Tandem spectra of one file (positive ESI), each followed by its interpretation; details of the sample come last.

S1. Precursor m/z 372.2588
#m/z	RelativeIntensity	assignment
87.0442	4
89.0596	100	C4H9O2+
103.0389	5	C4H7O3+
107.0702	3
133.0858	84	C6H13O3+
163.0388	4
177.1119	27	C8H17O4+
221.1380	5
239.1483	5	C10H23O6+
283.1745	7	C12H27O7+
327.2008	96	C14H31O8+
328.2047	7
372.2581	19	precursor
ID: C16H38NO8+; most likely C16H34O8 as [M+NH4]+. No structure assigned. Class: Organooxygen compounds. Observed at 2.3 min.
Structure candidates for C16H34O8 [M+NH4]+, most likely first: CCOCCOCCOCCOCCOCCOCCOCCO, p=0.20; other, p=0.80

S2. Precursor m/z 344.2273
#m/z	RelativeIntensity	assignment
87.0439	4
89.0596	100	C4H9O2+ (piece *CCOCCO)
105.0336	4	C7H5O+
133.0858	64	C6H13O3+ (piece *CCOCCOCCO)
163.0752	6	C10H11O2+
177.1120	17	C8H17O4+ (piece *CCOCCOCCOCCO)
239.1484	3
313.1066	4
327.2010	42	C14H31O8+
328.2045	4
ID: Best structure, with high confidence: heptaethylene glycol, OCCOCCOCCOCCOCCOCCOCCO (C14H30O8, [M+NH4]+). Class: Organooxygen compounds. Observed at 2.2 min.
Structure candidates for C14H30O8 [M+NH4]+, most likely first: heptaethylene glycol, OCCOCCOCCOCCOCCOCCOCCO, p=0.96; other, p=0.04

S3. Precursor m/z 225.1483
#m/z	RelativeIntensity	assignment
71.0492	16	C4H7O+
81.0699	17	C6H9+
85.0283	85	C4H5O2+
93.0699	12	C7H9+
95.0491	32	C6H7O+
95.0855	19	C7H11+
99.0441	26	C5H7O2+
107.0856	12	C8H11+
109.0648	17	C7H9O+
109.1012	19	C8H13+
111.0805	29	C7H11O+
119.0854	13	C9H11+
121.1011	18	C9H13+
123.0803	22	C8H11O+
123.1167	100	C9H15+
125.0598	15	C7H9O2+
137.0961	15	C9H13O+
149.0960	25	C10H13O+
161.0961	15	C11H13O+
165.0908	16	C10H13O2+
175.0387	18
179.1063	13	C11H15O2+
184.9693	34
189.1271	17	C13H17O+
207.0648	35
207.0999	19
207.1377	79	C13H19O2+
225.1470	25	precursor
ID: Ion formula C13H21O3+; adduct and structure open. Observed at 2.3 min.

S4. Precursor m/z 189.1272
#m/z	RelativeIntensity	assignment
55.0546	6	C4H7+
69.0335	4	C4H5O+
81.0699	4	C6H9+
83.0855	8	C6H11+
97.1011	21	C7H13+
107.0854	9	C8H11+
119.0855	5	C9H11+
121.9658	7
124.0837	9
125.0959	25	C8H13O+
135.0803	4	C9H11O+
137.9865	7
138.9860	6
143.0858	5	C11H11+
145.1010	14	C11H13+
147.0804	4	C10H11O+
147.1165	10	C11H15+
148.0184	5
149.0232	25
153.0909	4
156.0931	13	C12H12+•
159.1166	9	C12H15+
165.9817	16
166.0290	12
166.9815	10
170.1174	5
171.1165	46	C13H15+
189.1272	100	precursor
ID: Ion formula C13H17O+; adduct and structure open. Observed at 2.2 min.

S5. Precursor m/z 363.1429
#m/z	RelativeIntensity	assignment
167.0701	100	C9H11O3+
168.0739	4
191.0699	3
305.1568	22
313.1067	4	C18H17O5+
318.1093	4
ID: Ion formula C19H23O7+; adduct and structure open. Observed at 2.2 min.

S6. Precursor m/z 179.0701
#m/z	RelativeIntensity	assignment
55.0181	18	C3H3O+
56.9651	16
58.0653	9
73.0284	13
91.0542	13	C7H7+
93.0698	7	C7H9+
95.0488	7	C6H7O+
97.9913	7
105.0334	11
105.0699	15	C8H9+
109.0647	6	C7H9O+
116.0018	6
119.0491	54	C8H7O+
119.0854	9
120.0521	6
121.0649	7	C8H9O+
133.0647	14	C9H9O+
133.1010	14
137.0597	9	C8H9O2+
137.0960	7
139.0391	8
147.0439	100	C9H7O2+
151.0387	5	C8H7O3+
151.0753	8	C9H11O2+
155.9748	17
161.0595	37	C10H9O2+
161.0958	12
179.0710	59	precursor
ID: [M+H]+ of C10H10O3. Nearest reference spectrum Coniferyl aldehyde, COc1cc(C=CC=O)ccc1O; the fit is partial, so an isomer is as likely. Class: Phenols. Observed at 1.6 min.

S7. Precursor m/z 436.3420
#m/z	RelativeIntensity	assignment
57.0702	13	C4H9+
71.0856	17	C5H11+
89.0599	3
137.0599	5	C8H9O2+
149.0231	100	C8H5O3+
163.0385	17	C9H7O3+
167.0335	24	C8H7O4+
369.1133	5
ID: C26H46NO4+; most likely C26H42O4 as [M+NH4]+. No structure assigned. Class: Benzene and substituted derivatives. Observed at 1.9 min.
Structure candidates for C26H42O4 [M+NH4]+, most likely first: Dinonyl phthalate, CCCCCCCCCOC(=O)c1ccccc1C(=O)OCCCCCCCCC, p=0.11; Octyl decyl phthalate, CCCCCCCCCCOC(=O)c1ccccc1C(=O)OCCCCCCCC, p=0.05; 1-O-heptyl 2-O-undecyl benzene-1,2-dicarboxylate, CCCCCCCCCCCOC(=O)c1ccccc1C(=O)OCCCCCCC, p=0.04; bis(2-ethylheptyl) benzene-1,2-dicarboxylate, CCCCCC(CC)COC(=O)c1ccccc1C(=O)OCC(CC)CCCCC, p=0.03; other, p=0.77

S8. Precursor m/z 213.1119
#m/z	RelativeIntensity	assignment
69.0700	8	C5H9+
81.0699	9	C6H9+
85.0647	10	C5H9O+
88.0755	19
93.0697	11	C7H9+
95.0490	10	C6H7O+
95.0854	16	C7H11+
99.0441	9	C5H7O2+
107.0490	30	C7H7O+
107.0853	15	C8H11+
111.0803	8	C7H11O+
125.0597	11	C7H9O2+
125.0958	8	C8H13O+
131.9296	13
135.0802	33	C9H11O+
140.0465	12	C7H8O3+•
149.0961	14	C10H13O+
149.9402	36
153.0907	37	C9H13O2+
155.0702	21	C8H11O3+
163.0388	18
163.0751	33	C10H11O2+
167.0700	100	C9H11O3+
167.1067	10	C10H15O2+
175.0962	9	C8H15O4+
177.0904	14	C11H13O2+
195.1013	47	C11H15O3+
213.1100	29	precursor
ID: Ion formula C11H17O4+; adduct and structure open. Observed at 1.5 min.

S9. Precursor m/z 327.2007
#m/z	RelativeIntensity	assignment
87.0440	3
89.0596	100	C4H9O2+
107.0702	4
133.0859	56	C6H13O3+
177.1121	13	C8H17O4+
327.2040	7	precursor
ID: Ion formula C14H31O8+; adduct and structure open. Observed at 2.3 min.

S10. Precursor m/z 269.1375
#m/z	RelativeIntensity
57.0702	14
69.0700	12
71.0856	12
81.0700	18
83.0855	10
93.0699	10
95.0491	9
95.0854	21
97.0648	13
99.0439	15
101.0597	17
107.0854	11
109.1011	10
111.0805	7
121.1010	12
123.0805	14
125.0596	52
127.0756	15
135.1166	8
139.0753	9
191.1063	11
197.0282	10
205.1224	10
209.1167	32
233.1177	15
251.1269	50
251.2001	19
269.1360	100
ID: Unassigned. Observed at 1.8 min.

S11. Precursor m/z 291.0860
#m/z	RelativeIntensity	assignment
123.0439	50	C7H7O2+
139.0388	100	C7H7O3+
140.0421	4
147.0438	16	C9H7O2+
161.0594	4	C10H9O2+
165.0544	20	C9H9O3+
207.0649	10	C11H11O4+
291.0859	10	precursor
ID: C15H14O6, seen as [M+H]+. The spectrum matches epicatechin, O1c2cc(O)cc(O)c2CC(O)C1c1ccc(O)c(O)c1 (MSI level 2). The spectrum does not separate it from 3`,4,4`,5,7-Pentahydroxyflavan (Oc1cc(O)c2c(c1)OC(c1ccc(O)c(O)c1)CC2O). Observed at 1.6 min.

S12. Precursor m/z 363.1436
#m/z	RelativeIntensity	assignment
123.0442	10	C7H7O2+
167.0701	100	C9H11O3+
168.0740	6
177.0546	4
181.0495	4	C9H9O4+
193.0493	6	C10H9O4+
303.1415	14
305.1570	3
313.1068	4
318.1097	4
345.1334	3
ID: C19H23O7+; most likely C19H22O7 as [M+H]+. No structure assigned. Observed at 1.8 min.

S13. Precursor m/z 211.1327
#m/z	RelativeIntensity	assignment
57.0337	9	C3H5O+
71.0491	14	C4H7O+
81.0699	9	C6H9+
93.0700	13	C7H9+
95.0490	27	C6H7O+
95.0855	16	C7H11+
99.0440	81	C5H7O2+
105.0335	50	C7H5O+
107.0854	8	C8H11+
109.0647	26	C7H9O+
109.1012	11	C8H13+
119.0855	10	C9H11+
123.0802	12	C8H11O+
133.1010	16	C10H13+
135.0803	23	C9H11O+
137.0597	8	C8H9O2+
142.9818	10
149.0596	100	C9H9O2+
150.0628	9
151.0752	10	C9H11O2+
151.1115	13	C10H15O+
153.0907	16	C9H13O2+
165.0911	10	C10H13O2+
169.1222	23	C10H17O2+
175.1120	9	C12H15O+
193.0855	14
193.1197	14
211.1321	10	precursor
ID: Ion formula C12H19O3+; adduct and structure open. Observed at 1.9 min.

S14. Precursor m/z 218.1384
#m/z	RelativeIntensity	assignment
69.0699	4
93.0699	3
95.0853	5	C7H11+
99.0440	21	C5H7O2+
113.0597	4	C6H9O2+
123.0802	6	C8H11O+
125.0596	3
127.0752	6	C7H11O2+
137.0961	7	C9H13O+
141.0909	4	C8H13O2+
143.0700	5	C7H11O3+
144.0810	12
145.0840	9
155.1064	11	C9H15O2+
165.0908	19	C10H13O2+
176.9713	11
182.1172	5	C10H16NO2+
183.1015	100	C10H15O3+
184.1048	7
190.9524	5
194.9434	46
194.9822	7
195.9430	5
199.9961	3
200.1279	14	C10H18NO3+
212.9537	5
ID: C10H20NO4+; most likely C10H16O4 as [M+NH4]+. No structure assigned. Observed at 1.5 min.

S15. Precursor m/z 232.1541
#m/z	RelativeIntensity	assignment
60.0447	7	C2H6NO+
61.0398	8
69.0699	8	C5H9+
69.9578	15
72.0444	7	C3H6NO+
81.0699	7	C6H9+
83.0854	38	C6H11+
86.0599	18	C4H8NO+
95.0855	8	C7H11+
99.0438	7	C5H7O2+
102.0548	8	C4H8NO2+
111.0804	26	C7H11O+
132.0657	13	C5H10NO3+
133.1014	7	C10H13+
139.0749	6	C8H11O2+
140.1070	15	C8H14NO+
151.0749	6	C9H11O2+
157.0857	18	C8H13O3+
168.1015	44	C9H14NO2+
172.1326	15	C9H18NO2+
173.0955	8
174.1278	27
175.0965	100	C8H15O4+
186.1123	60	C9H16NO3+
186.1479	8	C10H20NO2+
214.1075	57
215.1085	14
232.1531	8	precursor
ID: Ion formula C11H22NO4+; adduct and structure open. Observed at 2.1 min.

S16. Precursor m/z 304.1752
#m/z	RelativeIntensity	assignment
69.0336	3
113.0596	100	C6H9O2+
114.0629	4
125.0597	4
137.0596	28	C8H9O2+
138.0630	5
209.1169	8	C12H17O3+
251.1278	7	C14H19O4+
253.8802	3
269.1373	4	C14H21O5+
271.0965	3
ID: Ion formula C14H26NO6+; adduct and structure open. Class: Carboxylic acids and derivatives. Observed at 2.1 min.

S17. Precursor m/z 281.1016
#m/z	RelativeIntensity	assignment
55.0182	8	C3H3O+
81.0334	70	C5H5O+
176.0830	6
178.0623	6
181.0857	11	C10H13O3+
191.0700	15	C11H11O3+
192.0777	9
195.1013	9	C11H15O3+
197.0804	7	C10H13O4+
204.0780	20	C12H12O3+•
206.0571	7
207.1014	8	C12H15O3+
209.0805	17	C11H13O4+
219.0653	9	C12H11O4+
219.1008	6	C13H15O3+
220.0728	14	C12H12O4+•
221.0805	52	C12H13O4+
223.0959	11	C12H15O4+
234.0882	11	C13H14O4+•
235.0961	23	C13H15O4+
241.0152	6
248.0677	7
250.0833	7
251.0911	10	C13H15O5+
259.0257	8
263.0911	100	C14H15O5+
264.0947	10
281.1013	37	precursor
ID: Ion formula C14H17O6+; adduct and structure open. Observed at 2.3 min.

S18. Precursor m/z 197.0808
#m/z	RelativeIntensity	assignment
73.0284	39	C3H5O2+
81.0698	9	C6H9+
93.0698	7	C7H9+
95.0491	7	C6H7O+
95.0854	8	C7H11+
99.0438	5	C5H7O2+
109.0647	10	C7H9O+
109.1011	7	C8H13+
113.9636	18
119.0854	6	C9H11+
125.0596	39	C7H9O2+
126.9554	7
131.9742	15
133.1012	7
137.0597	15	C8H9O2+
137.0961	10
144.9660	8
151.0388	100	C8H7O3+
151.0753	11	C9H11O2+
151.1116	6
152.0418	6
161.0960	5
165.0550	5	C9H9O3+
174.9850	78
179.0701	50	C10H11O3+
179.1058	12
182.0574	21	C9H10O4+•
197.0805	44	precursor
ID: C10H13O4+; most likely C10H12O4 as [M+H]+. No structure assigned. Class: Organooxygen compounds. Observed at 2.0 min.
Structure candidates for C10H12O4 [M+H]+, most likely first: beta-Hydroxypropiovanillone, COc1cc(C(=O)CCO)ccc1O, p=0.20; other, p=0.80

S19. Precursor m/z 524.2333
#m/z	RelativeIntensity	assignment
85.0283	5	C4H5O2+
87.0440	6	C4H7O2+
97.0284	6	C5H5O2+
115.0389	6	C5H7O3+
133.0496	5	C5H9O4+
153.0544	9	C8H9O3+
167.0704	7	C9H11O3+
185.0807	100	C9H13O4+
186.0839	7
195.1016	54	C11H15O3+
197.0808	7	C10H13O4+
209.0805	17	C11H13O4+
227.0916	11	C11H15O5+
281.1018	11	C14H17O6+
ID: C22H38NO13+; most likely C22H34O13 as [M+NH4]+. No structure assigned. Class: Organooxygen compounds. Observed at 2.3 min.

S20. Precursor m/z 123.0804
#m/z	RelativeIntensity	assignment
53.0389	4	C4H5+
67.0543	19	C5H7+
79.0542	14	C6H7+
80.0493	5
81.0698	20	C6H9+
93.0698	4
95.0491	100	C6H7O+
95.0854	24	C7H11+
96.0443	12
96.0524	4
105.0335	3
105.0695	4
112.0394	3
123.0803	53	precursor
ID: Ion formula C8H11O+; adduct and structure open. Observed at 1.8 min.

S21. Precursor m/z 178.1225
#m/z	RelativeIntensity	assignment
55.0181	7	C3H3O+
58.0653	15	C3H8N+
73.0284	5
88.0214	5
91.0541	7	C7H7+
93.0698	2	C7H9+
95.0490	2	C6H7O+
95.0854	2	C7H11+
105.0699	5	C8H9+
109.0648	2	C7H9O+
119.0490	37	C8H7O+
119.0853	6	C9H11+
121.0650	2	C8H9O+
123.0441	2
131.9740	2
133.0647	6	C9H9O+
133.1011	6	C10H13+
137.0608	3
137.0960	3	C9H13O+
137.9866	2
147.0439	29
151.0750	4
151.1115	2	C10H15O+
155.9748	8
161.0595	15
161.0958	4	C11H13O+
163.0386	2
178.1224	100	precursor
ID: Ion formula C11H16NO+; adduct and structure open. Observed at 2.2 min.
Structure candidates for C11H16NO [M]+, most likely first: trimethyl(phenacyl)azanium, C[N+](C)(C)CC(=O)c1ccccc1, p=0.33; other, p=0.67

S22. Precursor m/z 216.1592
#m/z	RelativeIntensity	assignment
69.0700	10	C5H9+
71.0491	3
79.0542	3
81.0697	4
86.0600	29	C4H8NO+
87.0440	20	C4H7O2+
95.0855	9	C7H11+
97.0647	5	C6H9O+
98.0599	5	C5H8NO+
111.0439	3
111.0803	5	C7H11O+
125.0596	3
130.1226	13	C7H16NO+
139.0755	7	C8H11O2+
143.0701	20	C7H11O3+
151.9373	10
155.0704	5
155.1066	5	C9H15O2+
161.0809	6
173.0813	4
181.0854	7
192.9480	7
193.9469	5
198.0006	3
198.1488	100	C11H20NO2+
199.0952	5
199.1519	7
216.1595	38	precursor
ID: C11H22NO3+; most likely C11H21NO3 as [M+H]+. No structure assigned. Observed at 2.2 min.

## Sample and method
Source given for the study: built environment
Mass spectrometer: Q Exactive
Study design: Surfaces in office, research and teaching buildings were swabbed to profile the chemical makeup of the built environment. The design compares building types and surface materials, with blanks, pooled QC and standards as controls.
Surface location: elevator_floorButton
Extract: 50% ethanol
Setting: research building
Method: C18 positive ESI Q Exactive Plus
Material: plastic surface swab
Dataset: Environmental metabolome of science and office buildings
Keywords: built environment
